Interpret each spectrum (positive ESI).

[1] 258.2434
strong (>30%): 230.2485 [C14H32NO+] 240.2328 [C15H30NO+] 258.2435 [C15H32NO2+ (precursor)]
medium (5-30%): 57.0708 [C4H9+] 58.0660 [C3H8N+] 62.0610 [C2H8NO+] 71.0864 [C5H11+] 72.0453 [C3H6NO+] 212.2379 [C14H30N+]
weak (<5%): 85.1019 [C6H13+] 90.0557
Annotation: Ion C15H32NO2+, likely [M+H]+ of C15H31NO2; structure open. Likely class: Carboxylic acids and derivatives. Confidence 0.93. Retention time: 15.5 min.
Structure candidates for C15H31NO2 [M+H]+, most likely first: CCCCCCCCCCCCN(C=O)CCO (in silico), p=20%; other, p=80%

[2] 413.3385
strong (>30%): 115.0872 [C5H11N2O+]
medium (5-30%): 70.0660 [C4H8N+] 116.0711 [C5H10NO2+] 377.3174 [C23H41N2O2+] 395.3275 [C23H43N2O3+] 413.3384 [C23H45N2O4+ (precursor)]
weak (<5%): 133.0976 141.0662 158.0814 359.3065
Annotation: Ion C23H45N2O4+, likely [M+H]+ of C23H44N2O4; structure open. Likely class: Carboxylic acids and derivatives. Confidence 0.96. Retention time: 15.6 min.

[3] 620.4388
strong (>30%): 57.0708 [C4H9+] 89.0605 [C4H9O2+] 133.0865 [C6H13O3+] 233.1907 [C16H25O+] 277.2178 [C18H29O2+]
medium (5-30%): 87.0449 [C4H7O2+] 121.0655 [C8H9O+] 131.0708 [C6H11O3+] 147.0810 [C10H11O+] 165.0916 [C10H13O2+] 177.1125 [C8H17O4+] 321.2423 603.4086 620.4366 [C32H62NO10+ (precursor)]
Annotation: Ion C32H62NO10+, likely [M+NH4]+ of C32H58O10; structure open. Confidence 0.98. Retention time: 15.6 min.
Structure candidates for C32H58O10 [M+NH4]+, most likely first: Igepal CA, CC(C)(C)CC(C)(C)c1ccc(OCCOCCOCCOCCOCCOCCOCCOCCOCCO)cc1, p=48%; CCCCCCCCc1ccc(OCCOCCOCCOCCOCCOCCOCCOCCOCCO)cc1, p=10%; other, p=42%

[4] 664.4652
strong (>30%): 57.0708 [C4H9+] 89.0605 [C4H9O2+] 133.0864 [C6H13O3+] 233.1902 [C16H25O+] 277.2171 [C18H29O2+]
medium (5-30%): 87.0449 [C4H7O2+] 121.0654 [C8H9O+] 131.0711 [C6H11O3+] 165.0917 [C10H13O2+] 175.0967 [C8H15O4+] 177.1128 [C8H17O4+] 236.0728 321.2415 647.4413
Annotation: Ion C34H66NO11+, likely [M+NH4]+ of C34H62O11; structure open. Confidence 0.98. Retention time: 15.6 min.
Structure candidates for C34H62O11 [M+NH4]+, most likely first: Oxtoxynol-10, CC(C)(C)CC(C)(C)c1ccc(OCCOCCOCCOCCOCCOCCOCCOCCOCCOCCO)cc1, p=48%; CCCCCCCCc1ccc(OCCOCCOCCOCCOCCOCCOCCOCCOCCOCCO)cc1, p=10%; other, p=42%

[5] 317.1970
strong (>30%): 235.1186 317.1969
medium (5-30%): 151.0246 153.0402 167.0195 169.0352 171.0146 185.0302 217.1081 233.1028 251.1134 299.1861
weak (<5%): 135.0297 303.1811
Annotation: Unassigned. Retention time: 15.7 min.

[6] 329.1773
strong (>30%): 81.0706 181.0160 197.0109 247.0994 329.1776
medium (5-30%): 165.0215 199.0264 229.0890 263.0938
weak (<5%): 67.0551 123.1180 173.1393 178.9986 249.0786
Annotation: Unknown. Retention time: 15.7 min.

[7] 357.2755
strong (>30%): 129.0663 [C5H9N2O2+] 130.0504 [C5H8NO3+] 147.0769 [C5H11N2O3+]
medium (5-30%): 57.0708 71.0863 83.0611 [C4H7N2+] 84.0452 [C4H6NO+] 101.0717 [C4H9N2O+] 228.2325 [C14H30NO+]
weak (<5%): 95.0862 [C7H11+] 109.1020 [C8H13+] 211.2061 [C14H27O+]
Annotation: [M+H]+, C19H36N2O4, O=C(N)CCC(NC(=O)CCCCCCCCCCCCC)C(=O)O, Gln-C14:0 [level 2] Branching and double-bond position are not determined by this spectrum. Retention time: 15.7 min.

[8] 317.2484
strong (>30%): 81.0707 [C6H9+] 95.0863 [C7H11+] 107.0863 [C8H11+] 109.1018 [C8H13+] 121.1018 [C9H13+] 123.1174 [C9H15+] 135.1174 [C10H15+] 149.1329 [C11H17+] 235.1188 317.2486 [C21H33O2+ (precursor)]
medium (5-30%): 93.0707 [C7H9+] 147.1174 [C11H15+] 161.1329 [C12H17+] 185.0306
Annotation: The ion is C21H33O2+. Confidence 1.00. Retention time: 15.8 min.

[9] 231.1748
strong (>30%): 147.0808 [C10H11O+] 231.1750 [C16H23O+ (precursor)]
medium (5-30%): 83.0863 [C6H11+] 109.1018 [C8H13+] 133.0655 [C9H9O+] 135.0809 [C9H11O+] 149.0968 [C10H13O+] 161.0965 [C11H13O+] 175.1124 [C12H15O+] 189.1279 [C13H17O+]
weak (<5%): 55.0551 [C4H7+] 69.0707 [C5H9+] 71.0864 [C5H11+] 107.0496 [C7H7O+]
Annotation: The ion is C16H23O+. Confidence 0.99. Retention time: 15.8 min.

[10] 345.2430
strong (>30%): 121.1017 [C9H13+] 147.1173 [C11H15+] 327.2326 [C22H31O2+] 345.2433 [C22H33O3+ (precursor)]
medium (5-30%): 81.0706 [C6H9+] 95.0862 [C7H11+] 109.1016 [C8H13+] 135.1173 [C10H15+] 159.1172 [C12H15+] 161.1332 [C12H17+] 163.1122 [C11H15O+] 199.1490 [C15H19+] 217.1596 [C15H21O+] 235.1701 [C15H23O2+]
Annotation: The ion is C22H33O3+. Confidence 1.00. Retention time: 15.8 min.

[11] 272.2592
strong (>30%): 244.2641 [C15H34NO+] 272.2590 [C16H34NO2+ (precursor)]
medium (5-30%): 57.0708 [C4H9+] 62.0610 [C2H8NO+] 71.0865 [C5H11+] 72.0452 [C3H6NO+] 85.1019 [C6H13+] 90.0557 [C3H8NO2+] 254.2486 [C16H32NO+]
weak (<5%): 74.0078 82.0058 106.8478 225.9932 262.1511
Annotation: Lipid: NAE 14:0 (C16H33NO2, [M+H]+). The spectrum gives chain length, not branching or attachment site. Retention time: 15.8 min.

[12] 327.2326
strong (>30%): 189.0916 [C12H13O2+] 327.2328 [C22H31O2+ (precursor)]
medium (5-30%): 81.0708 [C6H9+] 95.0862 [C7H11+] 107.0862 [C8H11+] 109.1018 [C8H13+] 121.1019 [C9H13+] 149.0966 [C10H13O+] 159.1173 [C12H15+] 161.0966 [C11H13O+] 189.1644 [C14H21+] 199.1488 [C15H19+] 217.1594 [C15H21O+] 309.2221 [C22H29O+]
Annotation: The ion is C22H31O2+. Confidence 0.99. May be an in-source fragment of scan 10. Retention time: 15.9 min.

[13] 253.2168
strong (>30%): 225.2218 [C15H29O+]
medium (5-30%): 57.0708 [C4H9+] 67.0551 [C5H7+] 69.0708 [C5H9+] 71.0500 [C4H7O+] 71.0864 [C5H11+] 81.0707 [C6H9+] 83.0863 [C6H11+] 95.0863 [C7H11+] 97.1020 [C7H13+] 104.9929 109.1019 [C8H13+] 123.1175 [C9H15+] 239.0950
Annotation: The ion is C16H29O2+. Confidence 1.00. Retention time: 15.9 min.

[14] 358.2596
strong (>30%): 84.0452 [C4H6NO+] 102.0557 [C4H8NO2+] 130.0504 [C5H8NO3+] 148.0609 [C5H10NO4+]
medium (5-30%): 71.0864 95.0863 [C7H11+]
weak (<5%): 57.0708 109.1016 [C8H13+] 120.8559 123.1174 [C9H15+] 211.2059 [C14H27O+] 263.3266 292.6991 349.8740
Annotation: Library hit: CCCCCCCCCCCCCC(=O)NC(CCC(=O)O)C(=O)O; C19H35NO5; [M+H]+. Branching and double-bond position are not determined by this spectrum. Retention time: 15.9 min.

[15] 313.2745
strong (>30%): 57.0709 [C4H9+] 69.0708 [C5H9+] 71.0864 [C5H11+] 81.0707 [C6H9+] 83.0863 [C6H11+] 95.0863 [C7H11+] 97.1019 [C7H13+] 99.0811 [C6H11O+] 109.1018 [C8H13+] 111.1175 [C8H15+] 245.2270 [C18H29+] 263.2377 [C18H31O+] 299.2589 [C18H35O3+]
medium (5-30%): 85.0657 [C5H9O+]
Annotation: The ion is C19H37O3+. Likely class: Fatty Acyls. Confidence 1.00. Retention time: 16.0 min.

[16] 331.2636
strong (>30%): 81.0706 [C6H9+] 95.0862 [C7H11+] 107.0861 [C8H11+] 109.1019 [C8H13+] 121.1017 [C9H13+] 147.1172 [C11H15+] 149.1329 [C11H17+] 235.1178 317.1970 331.2638 [C22H35O2+ (precursor)]
medium (5-30%): 123.1174 [C9H15+] 135.1174 [C10H15+] 163.1487 [C12H19+] 189.1642 [C14H21+]
Annotation: The ion is C22H35O2+. Possibly formed in the source. Confidence 0.99. Retention time: 16.0 min.

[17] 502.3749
strong (>30%): 71.0864 [C5H11+] 89.0604 121.0653 [C8H9O+] 133.0863 291.2322 359.2073 [C18H31O7+]
medium (5-30%): 57.0709 [C4H9+] 85.1020 [C6H13+] 147.0809 [C10H11O+] 165.0915 [C10H13O2+] 177.1128 209.1180 [C12H17O3+] 247.2065 [C17H27O+] 485.3485 [C27H49O7+]
Annotation: The ion is C27H52NO7+. Confidence 1.00. Retention time: 16.0 min.

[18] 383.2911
strong (>30%): 129.0664 [C5H9N2O2+] 130.0504 [C5H8NO3+] 147.0768 [C5H11N2O3+]
medium (5-30%): 83.0611 [C4H7N2+] 84.0451 [C4H6NO+] 101.0715 [C4H9N2O+] 237.2224 [C16H29O+]
weak (<5%): 83.0864 [C6H11+] 102.0557 [C4H8NO2+] 121.1019 [C9H13+] 254.2491 [C16H32NO+] 346.7433
Annotation: Lipid FA 16:1 amide of glutamine (C21H38N2O4, [M+H]+), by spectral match. The chain is known only by its carbons and double bonds. Retention time: 16.0 min.

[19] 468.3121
strong (>30%): 150.0554 [C8H8NO2+] 432.2908 [C29H38NO2+] 450.3015 [C29H40NO3+]
medium (5-30%): 81.0707 [C6H9+] 106.0658 [C7H8N+] 127.0759 [C7H11O2+] 134.0605 [C8H8NO+] 135.1173 [C10H15+] 190.0869 [C11H12NO2+] 468.3125 [C29H42NO4+ (precursor)]
weak (<5%): 93.0706 [C7H9+] 95.0862 [C7H11+] 107.0862 [C8H11+] 121.1016
Annotation: The ion is C29H42NO4+. Confidence 0.99. Retention time: 16.1 min.

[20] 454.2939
strong (>30%): 313.2745 [C19H37O3+]
medium (5-30%): 57.0708 [C4H9+] 71.0864 [C5H11+] 81.0706 [C6H9+] 85.1020 [C6H13+] 95.0863 [C7H11+] 109.1019 [C8H13+]
weak (<5%): 57.0345 [C3H5O+] 67.0551 83.0863 [C6H11+] 97.1019 123.1172 239.2380 257.2482
Annotation: lysophosphatidylethanolamine; LPE 16:0; C21H44NO7P; [M+H]+. The spectrum gives chain length, not branching or attachment site. Retention time: 16.3 min.

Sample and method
Sample origin: Pseudomonas fluorescens
Acquired on: Q Exactive
Preparation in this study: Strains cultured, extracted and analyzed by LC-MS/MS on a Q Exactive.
Run details: strain: Pf3
Title: Tiny Earth JGI strains Batch 1
Repository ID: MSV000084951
